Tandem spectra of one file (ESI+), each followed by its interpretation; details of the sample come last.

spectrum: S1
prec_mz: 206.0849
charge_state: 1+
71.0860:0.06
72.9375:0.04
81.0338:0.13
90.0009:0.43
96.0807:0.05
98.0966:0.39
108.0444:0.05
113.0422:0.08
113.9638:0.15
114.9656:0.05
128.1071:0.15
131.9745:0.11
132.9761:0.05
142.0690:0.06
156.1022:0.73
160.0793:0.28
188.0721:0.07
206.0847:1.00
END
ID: Likely formula C8H15NO3S ([M+H]+, ion C8H16NO3S+). (p = 0.82). Retention time: 817 s.
Assigned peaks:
71.0860 C5H11+
81.0338 C5H5O+
90.0009 C2H4NOS+
96.0807 C6H10N+
98.0966 C6H12N+
108.0444 C6H6NO+ loss of C2H10O2S
113.0422 C6H9S+ loss of C2H7NO3
128.1071 C7H14NO+ loss of CH2O2S
142.0690 C7H12NS+ loss of CH2O2 + H2O
156.1022 C8H14NO2+ loss of H2OS
160.0793 C7H14NOS+ loss of CH2O2
206.0847 C8H16NO3S+ (precursor)
Chance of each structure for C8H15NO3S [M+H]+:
tizabrin, CC1C[S+]([O-])C(C)(C)C(C(=O)O)N1: 30%
something else: 70%

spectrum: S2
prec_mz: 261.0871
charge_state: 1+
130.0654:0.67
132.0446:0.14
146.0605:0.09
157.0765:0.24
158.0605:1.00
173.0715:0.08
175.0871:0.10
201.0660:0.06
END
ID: Composition C13H13N2O4+; not identified further. (p = 0.99). Retention time: 827 s.
Assigned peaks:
130.0654 C9H8N+
132.0446 C8H6NO+
146.0605 C9H8NO+
157.0765 C10H9N2+
158.0605 C10H8NO+
173.0715 C10H9N2O+ loss of C3H4O3
175.0871 C10H11N2O+ loss of C3H2O3
201.0660 C11H9N2O2+ loss of C2H4O2

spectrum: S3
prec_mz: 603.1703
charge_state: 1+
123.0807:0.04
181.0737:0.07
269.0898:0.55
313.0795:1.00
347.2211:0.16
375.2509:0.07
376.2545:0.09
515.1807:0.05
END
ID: Composition C28H28N4NaO10+; not identified further. Likely class: Carboxylic acids and derivatives. (p = 0.95). Retention time: 833 s.
Assigned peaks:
123.0807 C8H11O+
181.0737 C10H10N2Na+
269.0898 C13H14N2NaO3+
515.1807 C27H28N2NaO7+ loss of CN2O3

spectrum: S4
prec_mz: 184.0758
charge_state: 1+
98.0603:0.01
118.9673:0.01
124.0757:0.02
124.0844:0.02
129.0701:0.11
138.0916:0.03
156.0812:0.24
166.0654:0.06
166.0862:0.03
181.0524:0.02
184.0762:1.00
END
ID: Composition C12H10NO+; not identified further. (p = 0.99). Retention time: 834 s.
Assigned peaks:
129.0701 C10H9+ loss of C2HNO
156.0812 C11H10N+ loss of CO
166.0654 C12H8N+ loss of H2O
184.0762 C12H10NO+ (precursor)

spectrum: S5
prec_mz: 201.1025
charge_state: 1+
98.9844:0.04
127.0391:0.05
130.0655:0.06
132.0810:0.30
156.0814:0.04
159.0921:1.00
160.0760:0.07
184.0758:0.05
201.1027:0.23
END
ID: Composition C12H13N2O+; not identified further. (p = 0.99). Retention time: 834 s.
Assigned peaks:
130.0655 C9H8N+ loss of C3H5NO
132.0810 C9H10N+ loss of C3H3NO
156.0814 C11H10N+ loss of CH3NO
159.0921 C10H11N2+ loss of C2H2O
160.0760 C10H10NO+ loss of C2H3N
184.0758 C12H10NO+ loss of NH3
201.1027 C12H13N2O+ (precursor)

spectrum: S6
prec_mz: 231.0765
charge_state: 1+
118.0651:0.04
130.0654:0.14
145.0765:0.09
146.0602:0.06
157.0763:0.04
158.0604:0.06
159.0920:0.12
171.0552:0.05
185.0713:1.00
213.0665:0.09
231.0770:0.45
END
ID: Composition C12H11N2O3+; not identified further. (p = 0.99). Retention time: 836 s.
Assigned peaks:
118.0651 C8H8N+
130.0654 C9H8N+
145.0765 C9H9N2+ loss of C3H2O3
146.0602 C9H8NO+ loss of C3H3NO2
157.0763 C10H9N2+ loss of C2H2O3
158.0604 C10H8NO+ loss of C2H3NO2
159.0920 C10H11N2+ loss of C2O3
171.0552 C10H7N2O+ loss of C2H4O2
185.0713 C11H9N2O+ loss of CH2O2
213.0665 C12H9N2O2+ loss of H2O
231.0770 C12H11N2O3+ (precursor)

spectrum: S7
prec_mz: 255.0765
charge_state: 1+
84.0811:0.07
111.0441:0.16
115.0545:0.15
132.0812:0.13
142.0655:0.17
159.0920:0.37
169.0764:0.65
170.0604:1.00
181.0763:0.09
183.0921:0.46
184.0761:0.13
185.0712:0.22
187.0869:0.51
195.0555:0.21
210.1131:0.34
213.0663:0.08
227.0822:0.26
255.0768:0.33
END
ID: Composition C14H11N2O3+; not identified further. (p = 0.96). Retention time: 839 s.
Assigned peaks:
111.0441 C6H7O2+
115.0545 C9H7+
142.0655 C10H8N+
169.0764 C11H9N2+ loss of C3H2O3
170.0604 C11H8NO+ loss of C3H3NO2
181.0763 C12H9N2+ loss of C2H2O3
183.0921 C12H11N2+ loss of C2O3
184.0761 C12H10NO+ loss of C2HNO2
185.0712 C11H9N2O+ loss of C3H2O2
195.0555 C12H7N2O+ loss of C2H4O2
213.0663 C12H9N2O2+ loss of C2H2O
227.0822 C13H11N2O2+ loss of CO
255.0768 C14H11N2O3+ (precursor)

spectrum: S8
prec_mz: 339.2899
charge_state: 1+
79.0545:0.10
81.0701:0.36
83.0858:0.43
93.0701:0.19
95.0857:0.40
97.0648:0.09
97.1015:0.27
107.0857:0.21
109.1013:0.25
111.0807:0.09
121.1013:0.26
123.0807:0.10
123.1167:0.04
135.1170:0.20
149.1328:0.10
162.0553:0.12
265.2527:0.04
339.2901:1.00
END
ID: Likely formula C21H40O4 ([M+H-H2O]+, ion C21H39O3+). Likely class: Glycerolipids. (p = 0.95). Retention time: 842 s.
Assigned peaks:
79.0545 C6H7+
81.0701 C6H9+
83.0858 C6H11+
93.0701 C7H9+
95.0857 C7H11+
97.0648 C6H9O+
97.1015 C7H13+
107.0857 C8H11+
109.1013 C8H13+
111.0807 C7H11O+
121.1013 C9H13+
123.0807 C8H11O+
123.1167 C9H15+
135.1170 C10H15+
149.1328 C11H17+
265.2527 C18H33O+ loss of C3H6O2
339.2901 C21H39O3+ (precursor)

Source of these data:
Organism: Solanum lycopersicum
Acquired on: Q Exactive
Study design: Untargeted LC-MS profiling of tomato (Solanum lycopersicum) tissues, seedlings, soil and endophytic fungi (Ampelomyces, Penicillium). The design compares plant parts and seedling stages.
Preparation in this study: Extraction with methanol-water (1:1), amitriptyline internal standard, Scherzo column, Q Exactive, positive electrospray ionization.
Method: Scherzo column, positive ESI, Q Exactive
Material: Endocarp
Extract: methanol-water (1:1)
Title: Tomato Endophyte Positive Mode
